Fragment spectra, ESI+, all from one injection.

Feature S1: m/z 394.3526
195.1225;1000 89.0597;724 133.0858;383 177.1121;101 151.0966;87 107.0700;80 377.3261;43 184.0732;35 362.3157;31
C21H48NO5+; most likely C21H44O5 as [M+NH4]+. No structure assigned. Class: Organooxygen compounds. Confidence 0.98. Eluted at 6.2 min.
Possible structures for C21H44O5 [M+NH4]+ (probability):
  2-[2-[2-(2-tridecoxyethoxy)ethoxy]ethoxy]ethanol, CCCCCCCCCCCCCOCCOCCOCCOCCO 0.13
  2-[2-[2-(2-tridecan-7-yloxyethoxy)ethoxy]ethoxy]ethanol, CCCCCCC(CCCCCC)OCCOCCOCCOCCO 0.06
  CCCCCCCCCCCC(C)OCCOCCOCCOCCO (in silico) 0.04
  not listed 0.77
Fragment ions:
  m/z 377.3261 C21H45O5+ (NH3 lost)
  m/z 195.1225 C8H19O5+
  m/z 151.0966 C6H15O4+
  m/z 107.0700 C4H11O3+

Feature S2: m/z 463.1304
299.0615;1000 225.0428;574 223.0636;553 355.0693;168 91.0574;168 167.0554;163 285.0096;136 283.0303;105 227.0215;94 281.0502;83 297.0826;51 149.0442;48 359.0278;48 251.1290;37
Composition C23H22F3N2O3S+; not identified further. Confidence 0.92. Eluted at 6.4 min.
Fragment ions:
  m/z 355.0693 C19H10F3N2O2+
  m/z 299.0615 C16H9F2N2O2+
  m/z 91.0574 C4H11S+

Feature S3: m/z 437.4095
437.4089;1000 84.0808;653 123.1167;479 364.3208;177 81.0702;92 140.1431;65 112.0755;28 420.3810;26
C27H53N2O2+; most likely C27H52N2O2 as [M+H]+. No structure assigned. Confidence 0.87. Eluted at 6.5 min.
Possible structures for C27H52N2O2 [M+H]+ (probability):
  CCCCCCCCCCCCCCCCC(=O)C(=O)NC1CC(C)(C)NC(C)(C)C1 (in silico) 0.13
  CCCCCCC(O)CC=CCCCCCCCC(=O)NC1CC(C)(C)NC(C)(C)C1 (in silico) 0.07
  not listed 0.80
Fragment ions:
  m/z 437.4089 C27H53N2O2+ (precursor)
  m/z 364.3208 C23H42NO2+ (C4H11N lost)
  m/z 140.1431 C9H18N+
  m/z 123.1167 C9H15+
  m/z 112.0755 C6H10NO+
  m/z 84.0808 C5H10N+
  m/z 81.0702 C6H9+

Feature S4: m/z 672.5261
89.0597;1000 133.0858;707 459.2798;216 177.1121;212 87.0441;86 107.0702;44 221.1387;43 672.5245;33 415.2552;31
C34H74NO11+; most likely C34H70O11 as [M+NH4]+. No structure assigned. Class: Organooxygen compounds. Confidence 0.92. Eluted at 6.5 min.
Possible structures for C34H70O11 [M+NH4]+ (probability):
  CCCCCCCCCCCCCCOCCOCCOCCOCCOCCOCCOCCOCCOCCOCCO 0.28
  CCCCCCCCCCCCC(C)OCCOCCOCCOCCOCCOCCOCCOCCOCCOCCO (in silico) 0.05
  not listed 0.67
Fragment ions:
  m/z 672.5245 C34H74NO11+ (precursor)
  m/z 459.2798 C20H43O11+
  m/z 221.1387 C10H21O5+
  m/z 177.1121 C8H17O4+
  m/z 133.0858 C6H13O3+
  m/z 107.0702 C4H11O3+
  m/z 89.0597 C4H9O2+
  m/z 87.0441 C4H7O2+

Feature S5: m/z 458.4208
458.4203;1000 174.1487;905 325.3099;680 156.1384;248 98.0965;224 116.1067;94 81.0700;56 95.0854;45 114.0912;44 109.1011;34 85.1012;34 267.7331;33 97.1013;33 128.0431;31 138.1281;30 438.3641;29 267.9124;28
Composition C27H56NO4+; not identified further. Class: Fatty Acyls. Confidence 0.99. Eluted at 6.6 min.
Fragment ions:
  m/z 458.4203 C27H56NO4+ (precursor)
  m/z 325.3099 C21H41O2+
  m/z 174.1487 C9H20NO2+
  m/z 156.1384 C9H18NO+
  m/z 116.1067 C6H14NO+
  m/z 114.0912 C6H12NO+
  m/z 98.0965 C6H12N+
  m/z 95.0854 C7H11+
  m/z 81.0700 C6H9+

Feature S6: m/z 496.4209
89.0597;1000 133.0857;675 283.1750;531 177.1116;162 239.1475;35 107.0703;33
C26H58NO7+; most likely C26H54O7 as [M+NH4]+. No structure assigned. Class: Organooxygen compounds. Confidence 0.92. Eluted at 6.7 min.
Possible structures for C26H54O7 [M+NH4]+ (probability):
  3,6,9,12,15,18-Hexaoxadotriacontan-1-ol, CCCCCCCCCCCCCCOCCOCCOCCOCCOCCOCCO 0.30
  CCCCCCCCCCCCC(C)OCCOCCOCCOCCOCCOCCO (in silico) 0.07
  not listed 0.63
Fragment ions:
  m/z 283.1750 C12H27O7+

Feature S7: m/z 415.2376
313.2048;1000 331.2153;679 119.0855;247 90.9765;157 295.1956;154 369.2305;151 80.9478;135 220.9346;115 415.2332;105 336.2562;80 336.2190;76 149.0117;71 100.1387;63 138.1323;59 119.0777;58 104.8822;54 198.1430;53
Unassigned. Eluted at 6.7 min.

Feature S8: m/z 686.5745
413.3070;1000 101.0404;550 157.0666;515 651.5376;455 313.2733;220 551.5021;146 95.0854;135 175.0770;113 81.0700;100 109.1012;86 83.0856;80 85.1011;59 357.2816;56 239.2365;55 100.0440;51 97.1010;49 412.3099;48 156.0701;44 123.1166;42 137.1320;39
diacylglycerol; DG 16:0_24:6; C43H72O5; [M+NH4]+. Eluted at 6.7 min.
Fragment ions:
  m/z 551.5021 C35H67O4+
  m/z 313.2733 C19H37O3+
  m/z 239.2365 C16H31O+
  m/z 123.1166 C9H15+
  m/z 109.1012 C8H13+
  m/z 97.1010 C7H13+
  m/z 95.0854 C7H11+
  m/z 85.1011 C6H13+
  m/z 83.0856 C6H11+
  m/z 81.0700 C6H9+

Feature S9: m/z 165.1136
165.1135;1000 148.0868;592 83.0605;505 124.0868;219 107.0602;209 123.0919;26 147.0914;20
Composition C8H13N4+; not identified further. Confidence 1.00. Eluted at 7.8 min.
Fragment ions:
  m/z 165.1135 C8H13N4+ (precursor)
  m/z 148.0868 C8H10N3+ (NH3 lost)
  m/z 124.0868 C6H10N3+ (C2H3N lost)
  m/z 123.0919 C7H11N2+ (CH2N2 lost)
  m/z 107.0602 C6H7N2+ (C2H6N2 lost)
  m/z 83.0605 C4H7N2+ (C4H6N2 lost)

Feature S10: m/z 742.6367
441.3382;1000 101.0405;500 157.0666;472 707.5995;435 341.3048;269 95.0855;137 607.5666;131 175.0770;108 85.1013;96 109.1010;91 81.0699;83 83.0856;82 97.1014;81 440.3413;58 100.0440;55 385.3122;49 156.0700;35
diacylglycerol; DG 18:0_26:6; C47H80O5; [M+NH4]+. Chain lengths come from the fragments; sn-positions and double-bond positions are open. Eluted at 7.8 min.
Fragment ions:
  m/z 707.5995 C47H79O4+ (H2O + NH3 lost)
  m/z 607.5666 C39H75O4+
  m/z 341.3048 C21H41O3+
  m/z 109.1010 C8H13+
  m/z 97.1014 C7H13+
  m/z 95.0855 C7H11+
  m/z 85.1013 C6H13+
  m/z 83.0856 C6H11+
  m/z 81.0699 C6H9+

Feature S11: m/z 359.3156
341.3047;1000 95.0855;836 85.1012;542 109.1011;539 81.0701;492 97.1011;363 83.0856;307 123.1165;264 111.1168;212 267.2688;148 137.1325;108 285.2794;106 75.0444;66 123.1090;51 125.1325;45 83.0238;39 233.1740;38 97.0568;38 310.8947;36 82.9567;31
C21H42O4, [M+H]+: MG 18:0 or an isomer (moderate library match). Compound class: monoacylglycerol. Eluted at 7.9 min.
Fragment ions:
  m/z 341.3047 C21H41O3+ (H2O lost)
  m/z 285.2794 C18H37O2+ (C3H6O2 lost)
  m/z 267.2688 C18H35O+ (C3H8O3 lost)
  m/z 137.1325 C10H17+
  m/z 125.1325 C9H17+
  m/z 123.1165 C9H15+
  m/z 111.1168 C8H15+
  m/z 109.1011 C8H13+
  m/z 97.1011 C7H13+
  m/z 95.0855 C7H11+
  m/z 85.1012 C6H13+
  m/z 83.0856 C6H11+
  m/z 81.0701 C6H9+
  m/z 75.0444 C3H7O2+

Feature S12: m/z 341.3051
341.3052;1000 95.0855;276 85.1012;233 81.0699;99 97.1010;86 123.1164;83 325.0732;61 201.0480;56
Composition C21H41O3+; not identified further. Confidence 0.99. Eluted at 7.9 min.
Fragment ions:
  m/z 341.3052 C21H41O3+ (precursor)
  m/z 123.1164 C9H15+
  m/z 97.1010 C7H13+
  m/z 95.0855 C7H11+
  m/z 85.1012 C6H13+
  m/z 81.0699 C6H9+

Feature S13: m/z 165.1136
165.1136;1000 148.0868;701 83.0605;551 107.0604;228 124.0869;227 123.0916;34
Composition C8H13N4+; not identified further. Confidence 1.00. Eluted at 8.4 min.
Fragment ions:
  m/z 165.1136 C8H13N4+ (precursor)
  m/z 148.0868 C8H10N3+ (NH3 lost)
  m/z 124.0869 C6H10N3+ (C2H3N lost)
  m/z 123.0916 C7H11N2+ (CH2N2 lost)
  m/z 107.0604 C6H7N2+ (C2H6N2 lost)
  m/z 83.0605 C4H7N2+ (C4H6N2 lost)

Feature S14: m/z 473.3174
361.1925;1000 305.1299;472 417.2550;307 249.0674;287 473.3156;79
C29H46O3P+; most likely C29H45O3P as [M+H]+. No structure assigned. Class: Benzene and substituted derivatives. Confidence 0.93. Eluted at 9.0 min.
Possible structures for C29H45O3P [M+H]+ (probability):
  CC(C)(C)c1ccc(OP(C)(=O)Oc2ccc(C(C)(C)C)cc2C(C)(C)C)c(C(C)(C)C)c1 0.25
  bis(2,4-ditert-butylphenyl) methyl phosphite, COP(Oc1ccc(C(C)(C)C)cc1C(C)(C)C)Oc1ccc(C(C)(C)C)cc1C(C)(C)C 0.14
  Cc1cc(C(C)(C)C)c(OP(O)Oc2ccc(C(C)(C)C)cc2C(C)(C)C)c(C(C)(C)C)c1 0.11
  not listed 0.50
Fragment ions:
  m/z 473.3156 C29H46O3P+ (precursor)
  m/z 417.2550 C25H38O3P+ (C4H8 lost)
  m/z 361.1925 C21H30O3P+
  m/z 305.1299 C17H22O3P+
  m/z 249.0674 C13H14O3P+

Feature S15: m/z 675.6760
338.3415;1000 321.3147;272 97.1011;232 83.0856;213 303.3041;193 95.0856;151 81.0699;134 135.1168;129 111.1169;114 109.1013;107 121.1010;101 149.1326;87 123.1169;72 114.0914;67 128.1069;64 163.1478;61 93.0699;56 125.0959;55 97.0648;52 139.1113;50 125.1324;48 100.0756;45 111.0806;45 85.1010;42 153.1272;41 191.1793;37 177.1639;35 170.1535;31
Composition C44H87N2O2+; not identified further. Class: Fatty Acyls. Confidence 0.99. Eluted at 9.0 min.
Fragment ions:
  m/z 338.3415 C22H44NO+
  m/z 321.3147 C22H41O+
  m/z 303.3041 C22H39+
  m/z 163.1478 C12H19+
  m/z 153.1272 C10H17O+
  m/z 149.1326 C11H17+
  m/z 139.1113 C9H15O+
  m/z 135.1168 C10H15+
  m/z 128.1069 C7H14NO+
  m/z 125.1324 C9H17+
  m/z 125.0959 C8H13O+
  m/z 123.1169 C9H15+
  m/z 121.1010 C9H13+
  m/z 114.0914 C6H12NO+
  m/z 111.1169 C8H15+
  m/z 111.0806 C7H11O+
  m/z 109.1013 C8H13+
  m/z 100.0756 C5H10NO+
  m/z 97.1011 C7H13+
  m/z 97.0648 C6H9O+
  m/z 95.0856 C7H11+
  m/z 93.0699 C7H9+
  m/z 85.1010 C6H13+
  m/z 83.0856 C6H11+
  m/z 81.0699 C6H9+

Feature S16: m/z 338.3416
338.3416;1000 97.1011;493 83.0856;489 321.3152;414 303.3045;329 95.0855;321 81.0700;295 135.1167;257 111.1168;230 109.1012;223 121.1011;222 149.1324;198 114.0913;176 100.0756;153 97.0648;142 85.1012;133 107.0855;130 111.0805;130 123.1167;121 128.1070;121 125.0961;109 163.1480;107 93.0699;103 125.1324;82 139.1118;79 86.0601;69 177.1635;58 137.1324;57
Composition C22H44NO+; not identified further. Class: Fatty Acyls. May be an in-source fragment. Confidence 1.00. Eluted at 9.1 min.
Fragment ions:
  m/z 338.3416 C22H44NO+ (precursor)
  m/z 321.3152 C22H41O+ (NH3 lost)
  m/z 303.3045 C22H39+ (H2O + NH3 lost)
  m/z 177.1635 C13H21+
  m/z 163.1480 C12H19+
  m/z 149.1324 C11H17+
  m/z 139.1118 C9H15O+
  m/z 137.1324 C10H17+
  m/z 135.1167 C10H15+
  m/z 128.1070 C7H14NO+
  m/z 125.1324 C9H17+
  m/z 125.0961 C8H13O+
  m/z 123.1167 C9H15+
  m/z 121.1011 C9H13+
  m/z 114.0913 C6H12NO+
  m/z 111.1168 C8H15+
  m/z 111.0805 C7H11O+
  m/z 109.1012 C8H13+
  m/z 107.0855 C8H11+
  m/z 100.0756 C5H10NO+
  m/z 97.1011 C7H13+
  m/z 97.0648 C6H9O+
  m/z 95.0855 C7H11+
  m/z 93.0699 C7H9+
  m/z 86.0601 C4H8NO+
  m/z 85.1012 C6H13+
  m/z 83.0856 C6H11+
  m/z 81.0700 C6H9+

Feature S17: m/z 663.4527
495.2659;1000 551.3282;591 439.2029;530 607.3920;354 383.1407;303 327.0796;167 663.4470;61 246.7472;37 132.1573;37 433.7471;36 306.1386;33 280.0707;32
[M+H]+ of Tris(2,4-di-tert-butylphenyl)phosphate (C42H63O4P); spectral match. C(C)(C)(C)c1cc(C(C)(C)C)ccc1OP(=O)(Oc1ccc(C(C)(C)C)cc1C(C)(C)C)Oc1ccc(C(C)(C)C)cc1C(C)(C)C No standard was run, so an isomer is possible. Eluted at 11.8 min.
Fragment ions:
  m/z 663.4470 C42H64O4P+ (precursor)
  m/z 607.3920 C38H56O4P+ (C4H8 lost)
  m/z 551.3282 C34H48O4P+
  m/z 495.2659 C30H40O4P+
  m/z 439.2029 C26H32O4P+
  m/z 383.1407 C22H24O4P+

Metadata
Organism or sample type: Tunicata
MS platform: 6545 Q-TOF LC/MS
Preparation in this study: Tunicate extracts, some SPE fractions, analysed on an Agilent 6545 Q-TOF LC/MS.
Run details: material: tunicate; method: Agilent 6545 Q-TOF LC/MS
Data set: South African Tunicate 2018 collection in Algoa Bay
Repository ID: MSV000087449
